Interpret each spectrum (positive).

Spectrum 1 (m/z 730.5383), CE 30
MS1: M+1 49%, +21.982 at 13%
86.097 | 6 [C5H12N+]
184.074 | 100 [C5H15NO4P+]
Annotation?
Ion formula C40H77NO8P+; adduct and structure open. Class: Glycerophospholipids. (p = 1.00). tR 7.1 min.

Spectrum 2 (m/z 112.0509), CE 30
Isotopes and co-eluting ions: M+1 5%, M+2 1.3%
69.045 | 8 [C3H5N2+ loss of HNCO]
94.041 | 3 [C4H4N3+ loss of H2O]
95.025 | 18 [C4H3N2O+ loss of NH3]
112.051 | 100 [C4H6N3O+ (precursor)]
Identity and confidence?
Putatively Cytosine (C4H5N3O, [M+H]+): N=c1ccnc(O)[nH]1. (Organoheterocyclic compounds / Diazines). tR 5.8 min.

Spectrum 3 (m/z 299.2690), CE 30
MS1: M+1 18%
72.082 | 100 [C4H10N+]
299.269 | 6 [C17H35N2O2+ (precursor)]
Annotation?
Ion formula C17H35N2O2+; adduct and structure open. (p = 0.97). tR 7.0 min.

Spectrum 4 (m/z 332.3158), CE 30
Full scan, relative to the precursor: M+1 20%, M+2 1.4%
57.071 | 1 [C4H9+]
58.066 | 1 [C3H8N+]
70.066 | 1 [C4H8N+]
71.086 | 1 [C5H11+]
85.102 | 1 [C6H13+]
88.076 | 1 [C4H10NO+]
91.055 | 5 [C7H7+]
114.092 | 1 [C6H12NO+]
132.102 | 10 [C6H14NO2+]
150.113 | 15 [C6H16NO3+]
240.269 | 5 [C16H34N+ loss of C3H8O3]
288.290 | 5 [C17H38NO2+ loss of C2H4O]
332.315 | 100 [C19H42NO3+ (precursor)]
What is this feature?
Ion formula C19H42NO3+; adduct and structure open. Class: Organonitrogen compounds. (p = 0.95). tR 6.4 min.

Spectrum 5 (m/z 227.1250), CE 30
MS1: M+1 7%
114.067 | 100 [C4H8N3O+]
What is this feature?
Ion formula C8H15N6O2+; adduct and structure open. (p = 0.99). tR 3.5 min.

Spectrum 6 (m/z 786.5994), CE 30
86.097 | 6 [C5H12N+]
120.966 | 22
164.008 | 18
184.073 | 100 [C5H15NO4P+]
623.503 | 5
645.485 | 21 [C36H70O7P+]
Best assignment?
Ion formula C44H85NO8P+; adduct and structure open. Class: Glycerophospholipids. (p = 0.93). tR 6.6 min.

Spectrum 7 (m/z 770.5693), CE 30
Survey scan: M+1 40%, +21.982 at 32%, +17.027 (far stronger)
86.097 | 9 [C5H12N+]
184.073 | 100 [C5H15NO4P+]
Annotation?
Ion formula C43H81NO8P+; adduct and structure open. Class: Glycerophospholipids. (p = 1.00). tR 7.4 min.

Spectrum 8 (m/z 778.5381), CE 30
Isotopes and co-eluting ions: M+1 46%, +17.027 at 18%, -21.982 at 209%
86.097 | 10 [C5H12N+]
146.982 | 10 [C2H5NaO4P+]
184.074 | 100
595.470 | 4
Identity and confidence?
Ion formula C42H78NNaO8P+; adduct and structure open. Class: Glycerophospholipids. Another ion of the same compound would help confirm this. (p = 0.92). tR 7.4 min.

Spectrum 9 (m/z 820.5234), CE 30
86.097 | 23 [C5H12N+]
162.956 | 20
184.074 | 100
Which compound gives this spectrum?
Ion formula C42H81KNNaO8P+; adduct and structure open. Another ion of the same compound would help confirm this. (p = 0.93). tR 7.4 min.

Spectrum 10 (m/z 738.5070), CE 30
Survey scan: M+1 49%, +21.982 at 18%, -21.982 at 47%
55.055 | 14 [C4H7+]
57.071 | 36 [C4H9+]
67.055 | 56 [C5H7+]
69.071 | 37 [C5H9+]
71.086 | 29 [C5H11+]
79.055 | 30 [C6H7+]
81.071 | 71 [C6H9+]
83.086 | 35 [C6H11+]
85.102 | 27 [C6H13+]
91.055 | 44 [C7H7+]
93.070 | 45 [C7H9+]
95.086 | 84 [C7H11+]
97.102 | 25 [C7H13+]
105.070 | 32 [C8H9+]
107.086 | 32 [C8H11+]
109.102 | 43 [C8H13+]
111.117 | 14 [C8H15+]
117.070 | 22 [C9H9+]
119.086 | 47 [C9H11+]
120.966 | 34
121.101 | 42 [C9H13+]
123.117 | 22 [C9H15+]
131.086 | 30 [C10H11+]
133.101 | 31 [C10H13+]
135.117 | 32 [C10H15+]
137.133 | 14 [C10H17+]
145.101 | 21 [C11H13+]
147.117 | 17 [C11H15+]
159.117 | 15 [C12H15+]
164.008 | 30
203.180 | 19 [C15H23+]
237.221 | 13 [C16H29O+]
311.258 | 100 [C19H35O3+]
313.274 | 90 [C19H37O3+]
575.504 | 23 [C37H67O4+]
597.487 | 50
What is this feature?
phosphatidylethanolamine; PE 36:5; C41H72NO8P; [M+H]+. Only the total of carbons and double bonds is known. tR 6.6 min.

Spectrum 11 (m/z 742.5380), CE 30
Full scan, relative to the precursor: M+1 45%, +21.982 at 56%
55.055 | 12 [C4H7+]
57.071 | 17 [C4H9+]
67.055 | 48 [C5H7+]
69.071 | 37 [C5H9+]
71.086 | 13 [C5H11+]
79.055 | 13 [C6H7+]
81.071 | 78 [C6H9+]
83.086 | 40 [C6H11+]
85.102 | 10 [C6H13+]
93.070 | 28 [C7H9+]
95.086 | 88 [C7H11+]
97.102 | 31 [C7H13+]
107.086 | 23 [C8H11+]
109.102 | 53 [C8H13+]
111.117 | 15 [C8H15+]
119.086 | 8 [C9H11+]
121.102 | 40 [C9H13+]
123.117 | 32 [C9H15+]
133.101 | 13 [C10H13+]
135.117 | 34 [C10H15+]
137.133 | 13 [C10H17+]
147.117 | 8 [C11H15+]
149.133 | 18 [C11H17+]
151.148 | 8 [C11H19+]
153.128 | 7 [C10H17O+]
161.133 | 9 [C12H17+]
163.148 | 17 [C12H19+]
175.148 | 8 [C13H19+]
184.074 | 8 [C5H15NO4P+]
247.242 | 9 [C18H31+]
263.237 | 13 [C18H31O+]
265.253 | 23 [C18H33O+]
306.279 | 15 [C20H36NO+]
337.274 | 8 [C21H37O3+]
339.290 | 11 [C21H39O3+]
601.519 | 100 [C39H69O4+]
What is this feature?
Ion formula C41H77NO8P+; adduct and structure open. (p = 1.00). tR 6.8 min.

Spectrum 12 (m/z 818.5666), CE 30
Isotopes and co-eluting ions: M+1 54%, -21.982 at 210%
86.097 | 20 [C5H12N+]
125.000 | 5
146.982 | 14 [C2H5NaO4P+]
184.073 | 100
635.500 | 5
Annotation?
Ion formula C45H82NNaO8P+; adduct and structure open. (p = 0.97). tR 7.4 min.

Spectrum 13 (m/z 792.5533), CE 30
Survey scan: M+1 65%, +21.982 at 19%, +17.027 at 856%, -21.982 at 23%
86.097 | 9 [C5H12N+]
146.982 | 4
184.074 | 100 [C5H15NO4P+]
Which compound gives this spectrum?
Tentative composition C45H79NO8P+. tR 7.4 min.

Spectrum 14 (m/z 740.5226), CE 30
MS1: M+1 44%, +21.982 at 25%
55.055 | 5 [C4H7+]
57.071 | 31 [C4H9+]
67.055 | 21 [C5H7+]
69.071 | 12 [C5H9+]
71.086 | 31 [C5H11+]
79.055 | 14 [C6H7+]
81.071 | 33 [C6H9+]
83.086 | 18 [C6H11+]
85.102 | 22 [C6H13+]
91.055 | 24 [C7H7+]
93.070 | 16 [C7H9+]
95.086 | 45 [C7H11+]
97.102 | 11 [C7H13+]
105.070 | 19 [C8H9+]
107.086 | 9 [C8H11+]
109.102 | 23 [C8H13+]
117.070 | 7 [C9H9+]
119.086 | 26 [C9H11+]
121.101 | 11 [C9H13+]
123.117 | 13 [C9H15+]
131.086 | 9 [C10H11+]
133.101 | 16 [C10H13+]
135.117 | 5 [C10H15+]
137.133 | 7 [C10H17+]
145.101 | 6 [C11H13+]
147.117 | 8 [C11H15+]
157.101 | 5 [C12H13+]
161.132 | 5 [C12H17+]
171.117 | 5 [C13H15+]
203.180 | 17 [C15H23+]
239.237 | 10 [C16H31O+]
282.280 | 5 [C18H36NO+]
313.274 | 100 [C19H37O3+]
330.279 | 10
367.285 | 9 [C22H39O4+]
599.503 | 19 [C39H67O4+]
Which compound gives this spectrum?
Ion formula C41H75NO8P+; adduct and structure open. Class: Glycerophospholipids. (p = 1.00). tR 6.6 min.

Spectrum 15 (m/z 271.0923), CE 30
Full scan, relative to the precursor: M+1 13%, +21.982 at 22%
133.050 | 5 [C5H9O4+]
139.050 | 100 [C6H7N2O2+]
140.034 | 13
What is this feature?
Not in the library, but it fragments like 5-Methyluridine (Cc1cn(C2OC(CO)C(O)C2O)c(=O)[nH]c1=O) offset by +12.0000 = +C. (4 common, 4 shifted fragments) Ion C11H15N2O6+, neutral C11H14N2O6. The formula is firmer than the structure. tR 3.8 min.

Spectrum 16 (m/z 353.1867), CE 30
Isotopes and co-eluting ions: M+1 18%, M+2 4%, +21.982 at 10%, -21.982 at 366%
275.210 | 100 [C15H28N2NaO+ loss of CH2O2S]
353.187 | 4 [C16H30N2NaO3S+ (precursor)]
What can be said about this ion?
Ion formula C16H30N2NaO3S+; adduct and structure open. Class: Carboxylic acids and derivatives. Another ion of the same compound would help confirm this. (p = 0.94). tR 4.2 min.

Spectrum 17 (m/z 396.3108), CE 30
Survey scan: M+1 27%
60.082 | 15 [C3H10N+]
69.071 | 7 [C5H9+]
83.086 | 5 [C6H11+]
85.029 | 100 [C4H5O2+]
144.102 | 4 [C7H14NO2+]
396.311 | 25 [C23H42NO4+ (precursor)]
Which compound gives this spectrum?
Ion formula C23H42NO4+; adduct and structure open. (p = 1.00). tR 7.8 min.

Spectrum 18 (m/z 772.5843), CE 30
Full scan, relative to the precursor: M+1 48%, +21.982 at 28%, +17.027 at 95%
86.097 | 6 [C5H12N+]
184.074 | 100 [C5H15NO4P+]
Identity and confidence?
Ion formula C43H83NO8P+; adduct and structure open. Class: Glycerophospholipids. (p = 1.00). tR 7.4 min.

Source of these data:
Source: Mus musculus
MS platform: Thermo Q Exactive HF-X Orbitrap
Genotype: wild type
Treatment: fed (control)
Material: Liver
Method: HILIC positive mode
Extract: acetonitrile/methanol/water 4/4/2
Sample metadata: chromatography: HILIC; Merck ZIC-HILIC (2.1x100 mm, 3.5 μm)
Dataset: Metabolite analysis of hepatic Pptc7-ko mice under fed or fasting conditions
